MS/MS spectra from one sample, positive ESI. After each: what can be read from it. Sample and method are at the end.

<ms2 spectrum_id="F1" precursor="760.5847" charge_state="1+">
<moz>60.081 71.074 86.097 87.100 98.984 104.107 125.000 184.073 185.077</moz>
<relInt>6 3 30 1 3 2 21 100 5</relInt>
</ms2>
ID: Fragments are those of a phosphatidylcholine. Mass fits PC 34:1, C42H82NO8P, as [M+H]+. Sum composition; the individual chains are not resolved. Eluted at 5.1 min.
Peaks:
60.081: C3H10N+
86.097: C5H12N+
125.000: C2H6O4P+
184.073: C5H15NO4P+

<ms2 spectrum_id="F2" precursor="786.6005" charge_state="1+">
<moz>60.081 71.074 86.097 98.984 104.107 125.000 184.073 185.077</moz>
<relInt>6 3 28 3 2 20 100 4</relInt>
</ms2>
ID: [M+H]+ of PC 36:2, C44H84NO8P (rule-based lipid annotation). Sum composition; the individual chains are not resolved. Eluted at 5.0 min.
Peaks:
60.081: C3H10N+
86.097: C5H12N+
125.000: C2H6O4P+
184.073: C5H15NO4P+

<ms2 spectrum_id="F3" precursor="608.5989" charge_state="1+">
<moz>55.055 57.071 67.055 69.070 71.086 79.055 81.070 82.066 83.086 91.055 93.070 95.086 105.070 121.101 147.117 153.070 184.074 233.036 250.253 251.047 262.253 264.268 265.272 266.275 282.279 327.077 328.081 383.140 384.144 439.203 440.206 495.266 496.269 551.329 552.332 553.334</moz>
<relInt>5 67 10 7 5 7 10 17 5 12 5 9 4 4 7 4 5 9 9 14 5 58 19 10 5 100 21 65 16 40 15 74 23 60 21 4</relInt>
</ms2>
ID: Lipid: Cer 18:1;O2/21:0 (C39H77NO3, [M+H]+). Eluted at 5.1 min.
Peaks:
55.055: C4H7+
57.071: C4H9+
67.055: C5H7+
69.070: C5H9+
71.086: C5H11+
79.055: C6H7+
81.070: C6H9+
82.066: C5H8N+
83.086: C6H11+
91.055: C7H7+
93.070: C7H9+
95.086: C7H11+
105.070: C8H9+
121.101: C9H13+
147.117: C11H15+
250.253: C17H32N+
262.253: C18H32N+
264.268: C18H34N+
282.279: C18H36NO+

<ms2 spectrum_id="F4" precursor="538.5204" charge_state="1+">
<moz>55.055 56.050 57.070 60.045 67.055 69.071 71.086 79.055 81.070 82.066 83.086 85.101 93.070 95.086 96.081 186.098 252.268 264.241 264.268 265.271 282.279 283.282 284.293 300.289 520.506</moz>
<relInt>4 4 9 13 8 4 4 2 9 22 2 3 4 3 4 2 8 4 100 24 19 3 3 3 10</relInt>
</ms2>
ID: Level 3: Cer 18:1;O2/16:0 | C34H67NO3 | [M+H]+. Eluted at 5.1 min.
Peaks:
55.055: C4H7+
56.050: C3H6N+
57.070: C4H9+
60.045: C2H6NO+
67.055: C5H7+
81.070: C6H9+
82.066: C5H8N+
93.070: C7H9+
252.268: C17H34N+
264.268: C18H34N+
282.279: C18H36NO+

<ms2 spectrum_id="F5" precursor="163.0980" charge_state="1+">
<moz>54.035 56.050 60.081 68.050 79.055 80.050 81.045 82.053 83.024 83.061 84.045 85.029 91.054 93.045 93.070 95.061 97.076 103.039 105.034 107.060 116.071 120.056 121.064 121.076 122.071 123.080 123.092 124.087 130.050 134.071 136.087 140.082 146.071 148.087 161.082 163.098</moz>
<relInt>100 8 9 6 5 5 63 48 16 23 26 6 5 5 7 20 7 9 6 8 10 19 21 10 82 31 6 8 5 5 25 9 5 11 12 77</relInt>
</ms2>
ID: The ion is C8H11N4+. Eluted at 5.1 min.
Peaks:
54.035: C3H4N+
56.050: C3H6N+
68.050: C4H6N+ loss of C4H5N3
79.055: C6H7+ loss of C2H4N4
80.050: C5H6N+ loss of C3H5N3
81.045: C4H5N2+ loss of C4H6N2
83.061: C4H7N2+ loss of C4H4N2
93.045: C5H5N2+ loss of C3H6N2
95.061: C5H7N2+ loss of C3H4N2
97.076: C5H9N2+ loss of C3H2N2
107.060: C6H7N2+ loss of C2H4N2
120.056: C6H6N3+ loss of C2H5N
121.064: C6H7N3+•
121.076: C7H9N2+ loss of CH2N2
122.071: C6H8N3+ loss of C2H3N
123.080: C6H9N3+•
123.092: C7H11N2+ loss of CN2
124.087: C6H10N3+ loss of C2HN
134.071: C7H8N3+ loss of CH3N
136.087: C7H10N3+ loss of HCN
146.071: C8H8N3+ loss of NH3
163.098: C8H11N4+ (precursor)

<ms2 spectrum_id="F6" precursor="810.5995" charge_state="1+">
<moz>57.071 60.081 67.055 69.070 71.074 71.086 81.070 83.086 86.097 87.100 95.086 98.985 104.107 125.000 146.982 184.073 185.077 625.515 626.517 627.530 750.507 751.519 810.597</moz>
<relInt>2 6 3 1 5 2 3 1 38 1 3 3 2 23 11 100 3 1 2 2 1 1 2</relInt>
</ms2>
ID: C46H85NO8P+; most likely C46H84NO8P as [M+H]+. No structure assigned. Likely class: Glycerophospholipids. Eluted at 5.1 min.
Peaks:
60.081: C3H10N+
86.097: C5H12N+
125.000: C2H6O4P+
184.073: C5H15NO4P+
810.597: C46H85NO8P+ (precursor)

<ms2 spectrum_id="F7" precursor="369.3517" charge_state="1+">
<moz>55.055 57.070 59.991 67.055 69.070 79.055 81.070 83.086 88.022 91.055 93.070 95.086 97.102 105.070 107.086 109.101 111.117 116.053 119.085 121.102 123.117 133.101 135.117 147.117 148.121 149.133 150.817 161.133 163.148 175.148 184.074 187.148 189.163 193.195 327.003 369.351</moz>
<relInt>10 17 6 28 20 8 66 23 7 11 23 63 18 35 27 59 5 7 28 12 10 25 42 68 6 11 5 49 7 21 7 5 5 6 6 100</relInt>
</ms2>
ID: The ion is C27H45+. Likely class: Steroids and steroid derivatives. Eluted at 5.1 min.
Peaks:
55.055: C4H7+
57.070: C4H9+
67.055: C5H7+
69.070: C5H9+
79.055: C6H7+
81.070: C6H9+
83.086: C6H11+
91.055: C7H7+
93.070: C7H9+
95.086: C7H11+
97.102: C7H13+
105.070: C8H9+
107.086: C8H11+
109.101: C8H13+
111.117: C8H15+
119.085: C9H11+
121.102: C9H13+
123.117: C9H15+
133.101: C10H13+
135.117: C10H15+
147.117: C11H15+
149.133: C11H17+
161.133: C12H17+
163.148: C12H19+
175.148: C13H19+
187.148: C14H19+
193.195: C14H25+
369.351: C27H45+ (precursor)

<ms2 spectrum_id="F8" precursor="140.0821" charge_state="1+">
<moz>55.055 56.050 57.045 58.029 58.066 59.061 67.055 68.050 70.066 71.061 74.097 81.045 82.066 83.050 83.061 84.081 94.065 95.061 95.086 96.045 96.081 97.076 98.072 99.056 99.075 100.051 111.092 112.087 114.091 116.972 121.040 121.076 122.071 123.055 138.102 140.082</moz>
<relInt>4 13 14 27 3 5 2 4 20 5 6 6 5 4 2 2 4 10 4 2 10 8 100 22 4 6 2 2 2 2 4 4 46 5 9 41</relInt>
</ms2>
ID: C6H10N3O+; most likely C6H9N3O as [M+H]+. No structure assigned. Eluted at 5.1 min.
Peaks:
55.055: C4H7+ loss of C2H3N3O
56.050: C3H6N+ loss of C3H4N2O
57.045: C2H5N2+ loss of C4H5NO
58.029: C2H4NO+ loss of C4H6N2
59.061: C2H7N2+ loss of C4H3NO
68.050: C4H6N+ loss of C2H4N2O
70.066: C4H8N+ loss of C2H2N2O
71.061: C3H7N2+ loss of C3H3NO
81.045: C4H5N2+ loss of C2H5NO
82.066: C5H8N+ loss of CH2N2O
95.061: C5H7N2+ loss of CH3NO
97.076: C5H9N2+ loss of HNCO
98.072: C4H8N3+ loss of C2H2O
99.056: C4H7N2O+ loss of C2H3N
100.051: C3H6N3O+ loss of C3H4
122.071: C6H8N3+ loss of H2O
123.055: C6H7N2O+ loss of NH3
140.082: C6H10N3O+ (precursor)

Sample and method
Source: Mus musculus
MS platform: Q Exactive Plus
Preparation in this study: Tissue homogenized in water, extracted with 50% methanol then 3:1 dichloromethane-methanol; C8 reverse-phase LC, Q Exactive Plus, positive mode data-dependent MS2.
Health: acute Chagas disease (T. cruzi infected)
Intestine segment position: A
Material: large intestine tissue
Time: 10 days of treatment
Treatment: carnitine
Study: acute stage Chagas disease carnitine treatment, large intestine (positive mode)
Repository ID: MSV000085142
